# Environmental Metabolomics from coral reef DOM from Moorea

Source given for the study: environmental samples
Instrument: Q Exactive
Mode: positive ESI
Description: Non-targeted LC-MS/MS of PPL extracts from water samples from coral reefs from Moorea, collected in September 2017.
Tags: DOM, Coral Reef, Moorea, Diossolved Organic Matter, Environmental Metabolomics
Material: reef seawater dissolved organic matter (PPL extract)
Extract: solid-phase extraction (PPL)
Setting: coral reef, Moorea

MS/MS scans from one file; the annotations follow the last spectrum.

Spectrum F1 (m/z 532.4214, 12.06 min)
{283.263, 100%} "C18H35O2+" / {311.258, 94%} "C19H35O3+" / {251.237, 75%} "C17H31O+" / {83.086, 59%} "C6H11+" / {233.227, 56%} "C17H29+" / {105.055, 50%} "C4H9O3+" / {187.133, 38%} "C10H19O3+" / {97.101, 23%} "C7H13+" / {149.133, 17%} "C11H17+" / {95.086, 17%} "C7H11+" / {111.081, 17%} "C7H11O+" / {135.117, 15%} "C10H15+" / {87.044, 15%} "C4H7O2+" / {111.117, 14%} "C8H15+"
Spectrum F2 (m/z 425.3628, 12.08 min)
{393.337, 100%} "C25H45O3+ (loss of CH4O)" / {347.331, 83%} "C24H43O+ (loss of C2H6O3)" / {83.086, 75%} "C6H11+" / {319.336, 69%} "C23H43+" / {109.101, 69%} "C8H13+" / {123.117, 65%} "C9H15+" / {97.101, 65%} "C7H13+" / {95.086, 62%} "C7H11+" / {151.112, 47%} "C10H15O+" / {179.107, 44%} "C11H15O2+" / {375.328, 43%} "C25H43O2+ (loss of CH6O2)" / {263.273, 40%} "C19H35+" / {111.117, 35%} "C8H15+" / {365.342, 33%} "C24H45O2+ (loss of C2H4O2)"
Spectrum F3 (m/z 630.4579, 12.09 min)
{101.060, 100%} "C5H9O2+" / {595.422, 53%} "C34H59O8+ (loss of H2O + NH3)" / {99.081, 51%} "C6H11O+" / {185.118, 29%} "C10H17O3+" / {81.070, 29%} "C6H9+" / {199.133, 25%} "C11H19O3+" / {351.290, 23%} "C22H39O3+" / {581.406, 23%} "C33H57O8+ (loss of CH7NO)" / {333.279, 22%} "C22H37O2+" / {87.044, 18%} "C4H7O2+" / {305.284, 18%} "C21H37O+" / {119.070, 13%} "C5H11O3+" / {131.071, 9%} "C6H11O3+" / {287.273, 6%} "C21H35+"
Spectrum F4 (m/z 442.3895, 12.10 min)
{179.107, 100%} "C11H15O2+" / {375.326, 82%} "C25H43O2+ (loss of CH9NO2)" / {151.112, 40%} "C10H15O+" / {133.101, 28%} "C10H13+" / {393.338, 23%} "C25H45O3+ (loss of CH7NO)" / {347.331, 22%} "C24H43O+ (loss of C2H9NO3)" / {83.086, 22%} "C6H11+" / {109.101, 20%} "C8H13+" / {123.117, 19%} "C9H15+" / {265.252, 17%} "C18H33O+" / {407.353, 14%} "C26H47O3+ (loss of H2O + NH3)" / {81.070, 14%} "C6H9+" / {247.242, 13%} / {95.086, 13%} "C7H11+"
Spectrum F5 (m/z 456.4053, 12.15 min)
{83.086, 100%} "C6H11+" / {123.117, 65%} "C9H15+" / {379.358, 51%} "C25H47O2+ (loss of C2H7NO2)" / {137.133, 42%} "C10H17+" / {361.347, 35%} "C25H45O+ (loss of C2H9NO3)" / {281.248, 27%} "C18H33O2+" / {333.352, 26%} "C24H45+" / {253.253, 24%} "C17H33O+" / {389.342, 20%} "C26H45O2+ (loss of CH9NO2)" / {425.363, 18%} "C26H49O4+ (loss of CH5N)" / {109.101, 17%} "C8H13+" / {97.101, 16%} "C7H13+" / {95.086, 14%} "C7H11+" / {143.107, 14%} "C8H15O2+"
Spectrum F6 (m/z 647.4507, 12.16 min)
{647.450, 100%} "precursor" / {192.112, 72%} / {293.173, 34%} "C15H26NaO4+" / {224.102, 26%} / {291.157, 23%} "C15H24NaO4+" / {191.104, 9%} "C10H16NaO2+" / {107.047, 8%} "C5H8NaO+" / {393.227, 7%} / {207.100, 6%} "C10H16NaO3+" / {307.152, 6%} "C15H24NaO5+" / {121.062, 5%} "C6H10NaO+" / {168.040, 5%} / {140.045, 5%} / {136.049, 5%}
Spectrum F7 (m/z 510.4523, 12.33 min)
{447.420, 100%} "C30H55O2+ (loss of CH5NO2)" / {123.117, 72%} "C9H15+" / {264.268, 65%} "C18H34N+" / {429.409, 64%} "C30H53O+ (loss of CH7NO3)" / {493.425, 50%} "C31H57O4+ (loss of NH3)" / {475.415, 49%} "C31H55O3+ (loss of H2O + NH3)" / {109.102, 37%} "C8H13+" / {95.086, 32%} "C7H11+" / {277.289, 31%} "C20H37+" / {319.336, 24%} "C23H43+" / {457.404, 23%} "C31H53O2+ (loss of 2 H2O + NH3)" / {83.086, 20%} "C6H11+" / {97.101, 19%} "C7H13+" / {81.070, 11%} "C6H9+"
Spectrum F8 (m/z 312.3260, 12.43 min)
{312.327, 100%} "precursor" / {88.076, 7%} "C4H10NO+" / {102.091, 4%} "C5H12NO+" / {116.107, 1%} "C6H14NO+" / {90.977, 1%} / {107.967, 1%} / {83.086, 1%} "C6H11+" / {85.102, 1%} "C6H13+" / {100.076, 1%} "C5H10NO+" / {95.086, 1%} "C7H11+"
Spectrum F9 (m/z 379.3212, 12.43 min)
{123.081, 100%} "C8H11O+" / {95.086, 97%} "C7H11+" / {379.322, 24%} "precursor" / {97.101, 24%} "C7H13+" / {119.086, 21%} "C9H11+" / {361.311, 20%} "C24H41O2+ (loss of H2O)" / {333.315, 11%} "C23H41O+ (loss of CH2O2)" / {237.222, 7%} "C16H29O+" / {219.211, 6%} "C16H27+" / {133.101, 6%} "C10H13+" / {255.232, 5%} "C16H31O2+" / {93.070, 5%} "C7H9+" / {137.096, 5%} "C9H13O+" / {83.086, 4%} "C6H11+"
Spectrum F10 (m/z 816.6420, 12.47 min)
{89.060, 100%} "C4H9O2+" / {133.086, 59%} "C6H13O3+" / {117.091, 18%} "C6H13O2+" / {177.112, 16%} "C8H17O4+" / {85.101, 14%} "C6H13+" / {87.044, 13%} "C4H7O2+" / {97.102, 6%} "C7H13+" / {83.086, 6%} "C6H11+" / {111.117, 5%} "C8H15+" / {81.070, 4%} "C6H9+" / {447.345, 4%} / {669.661, 4%} / {679.902, 4%} / {375.291, 3%}
Spectrum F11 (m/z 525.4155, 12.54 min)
{433.369, 100%} "C28H49O3+ (loss of C3H8O3)" / {525.418, 96%} "precursor" / {465.394, 62%} "C29H53O4+ (loss of C2H4O2)" / {123.117, 22%} "C9H15+" / {109.101, 22%} "C8H13+" / {461.360, 22%} / {95.086, 21%} "C7H11+" / {83.086, 20%} "C6H11+" / {387.363, 17%} "C27H47O+" / {81.070, 15%} "C6H9+" / {405.374, 15%} "C27H49O2+" / {385.182, 15%} / {97.101, 14%} "C7H13+" / {119.086, 11%} "C9H11+"
Spectrum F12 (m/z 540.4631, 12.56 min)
{228.196, 100%} "C13H26NO2+" / {175.148, 59%} "C13H19+" / {95.086, 49%} "C7H11+" / {109.101, 40%} "C8H13+" / {193.159, 39%} "C13H21O+" / {239.237, 35%} "C16H31O+" / {97.101, 34%} "C7H13+" / {83.086, 26%} "C6H11+" / {267.232, 24%} "C17H31O2+" / {81.070, 23%} "C6H9+" / {323.294, 20%} "C21H39O2+" / {211.169, 19%} "C13H23O2+" / {123.117, 15%} "C9H15+" / {111.117, 14%} "C8H15+"
Spectrum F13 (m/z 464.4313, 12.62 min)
{89.060, 100%} / {464.430, 65%} "precursor" / {133.086, 42%} / {447.404, 30%} "C26H55O5+ (loss of NH3)" / {195.123, 30%} "C8H19O5+" / {172.170, 23%} "C10H22NO+" / {85.101, 15%} "C6H13+" / {177.113, 10%} / {107.071, 7%} "C4H11O3+" / {151.097, 6%} "C6H15O4+" / {97.101, 4%} "C7H13+" / {111.117, 4%} "C8H15+" / {83.086, 4%} / {447.348, 3%}
Spectrum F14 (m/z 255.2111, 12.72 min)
{255.211, 100%} "precursor" / {171.117, 44%} "C13H15+ (loss of C6H12)" / {199.148, 10%} "C15H19+ (loss of C4H8)" / {118.972, 5%} / {143.086, 4%} "C11H11+" / {185.133, 3%} "C14H17+ (loss of C5H10)" / {156.094, 3%} / {157.102, 2%} "C12H13+ (loss of C7H14)" / {213.164, 1%} / {95.085, 1%} / {240.188, 1%} / {145.102, 1%} / {131.086, 1%} / {227.180, 1%}
Spectrum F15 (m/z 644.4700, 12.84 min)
{101.060, 100%} "C5H9O2+" / {595.422, 27%} "C34H59O8+ (loss of CH7NO)" / {99.081, 20%} "C6H11O+" / {199.133, 18%} "C11H19O3+" / {81.070, 13%} "C6H9+" / {119.070, 12%} "C5H11O3+" / {333.279, 9%} "C22H37O2+" / {351.290, 7%} "C22H39O3+" / {305.284, 7%} "C21H37O+" / {131.071, 6%} "C6H11O3+" / {87.044, 5%} "C4H7O2+" / {187.133, 4%} "C10H19O3+" / {309.279, 3%} / {627.450, 3%}
Spectrum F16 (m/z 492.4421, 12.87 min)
{228.196, 100%} "C13H26NO2+" / {196.170, 84%} "C12H22NO+" / {460.417, 7%} "C30H54NO2+ (loss of CH4O)" / {95.086, 7%} "C7H11+" / {81.070, 4%} "C6H9+" / {83.086, 3%} / {178.159, 2%} / {149.133, 2%} / {119.086, 2%} / {161.132, 2%} / {97.101, 1%} / {107.085, 1%} / {93.070, 1%}
Spectrum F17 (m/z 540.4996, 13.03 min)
{239.237, 100%} "C16H31O+" / {267.231, 56%} "C17H31O2+" / {323.295, 50%} "C21H39O2+" / {97.101, 34%} "C7H13+" / {109.101, 34%} "C8H13+" / {95.086, 29%} "C7H11+" / {221.227, 29%} "C16H29+" / {81.070, 16%} "C6H9+" / {111.117, 16%} "C8H15+" / {123.117, 16%} "C9H15+" / {137.133, 15%} "C10H17+" / {265.254, 12%} "C18H33O+" / {83.086, 12%} "C6H11+" / {200.952, 7%}

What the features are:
F1 (532.4214): Likely formula C29H54O7 ([M+NH4]+, ion C29H58NO7+).
F2 (425.3628): Composition C26H49O4+; not identified further.
F3 (630.4579): Likely formula C34H60O9 ([M+NH4]+, ion C34H64NO9+).
F4 (442.3895): Likely formula C26H48O4 ([M+NH4]+, ion C26H52NO4+).
F5 (456.4053): Composition C27H54NO4+; not identified further.
F6 (647.4507): Likely formula C36H64O8 ([M+Na]+, ion C36H64NaO8+). This ion alone may not settle the call.
F7 (510.4523): Composition C31H60NO4+; not identified further.
F8 (312.3260): Likely formula C20H41NO ([M+H]+, ion C20H42NO+).
Candidates for C20H41NO [M+H]+, with the chance of each: 22% Icosanamide, CCCCCCCCCCCCCCCCCCCC(N)=O; 4% N-octadecylacetamide, CCCCCCCCCCCCCCCCCCNC(C)=O; 74% something else
F9 (379.3212): Composition C24H43O3+; not identified further.
F10 (816.6420): Likely formula C42H86O13 ([M+NH4]+, ion C42H90NO13+). Class: Organooxygen compounds.
Candidates for C42H86O13 [M+NH4]+, with the chance of each: 30% CCCCCCCCCCCCCCCCCCOCCOCCOCCOCCOCCOCCOCCOCCOCCOCCOCCOCCO; 70% something else
F11 (525.4155): Likely formula C31H56O6 ([M+H]+, ion C31H57O6+). Class: Fatty Acyls.
F12 (540.4631): Ion formula probably C32H62NO5+.
F13 (464.4313): Composition C26H58NO5+; not identified further. Class: Organooxygen compounds.
F14 (255.2111): Composition C19H27+; not identified further.
F15 (644.4700): Likely formula C35H62O9 ([M+NH4]+, ion C35H66NO9+).
F16 (492.4421): Composition C31H58NO3+; not identified further.
F17 (540.4996): Composition C33H66NO4+; not identified further.
